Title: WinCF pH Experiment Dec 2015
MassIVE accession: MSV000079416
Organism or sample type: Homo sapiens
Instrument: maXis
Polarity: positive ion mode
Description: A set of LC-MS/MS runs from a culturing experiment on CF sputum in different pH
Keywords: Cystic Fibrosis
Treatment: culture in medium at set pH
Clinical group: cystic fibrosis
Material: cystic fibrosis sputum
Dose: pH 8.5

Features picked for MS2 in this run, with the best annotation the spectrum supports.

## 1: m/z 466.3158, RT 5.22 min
157.1010 31 C12H13+
158.0807 35 C7H12NO3+
199.1442 45
209.1311 70 C16H17+
213.1587 45
225.1617 41 C17H21+
227.1419 39 C16H19O+
227.1756 61
241.1941 41 C18H25+
319.2362 86
337.2523 100 C24H33O+
338.2567 44
412.2845 98 C26H38NO3+
413.2931 39 C26H39NO3+•
Call: The ion is C26H44NO6+. Class: Steroids and steroid derivatives.

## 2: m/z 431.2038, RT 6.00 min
107.0872 14
111.0444 15 C6H7O2+
117.0711 9
119.0840 42 C9H11+
129.0531 9 C6H9O3+
133.0648 100 C9H9O+
135.0800 20 C9H11O+
135.1046 9
136.0800 9
239.9395 9
254.2597 10
262.1238 9
310.8771 9
319.2468 9
Call: The ion is C24H31O7+.

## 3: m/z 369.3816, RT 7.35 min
109.1008 21 C8H13+
112.9950 9
114.0879 10
121.0624 9
123.1184 15
137.1389 10
140.1419 9 C9H18N+
184.0777 13
264.2639 9
265.2686 12
285.1640 11
324.3246 100 C21H42NO+
325.3167 10
325.3406 15
Call: The ion is C23H49N2O+.
Possible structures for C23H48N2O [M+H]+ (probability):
- Stearamidopropyl dimethylamine, CCCCCCCCCCCCCCCCCC(=O)NCCCN(C)C 0.46
- N-[3-(dimethylamino)propyl]-16-methylheptadecanamide, CC(C)CCCCCCCCCCCCCCC(=O)NCCCN(C)C 0.13
- something else 0.41

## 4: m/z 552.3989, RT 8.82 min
128.0928 12
169.0823 14
185.1532 11 C11H21O2+
214.1415 11 C11H20NO3+
284.2580 17 C17H34NO2+
291.2529 12 C16H35O4+
379.3315 11 C21H48O3P+
380.3812 25
380.4076 13
411.3826 100 C26H51O3+
412.3873 28
492.5569 11
516.3832 11
550.4102 15
Call: The ion is C28H59NO7P+.
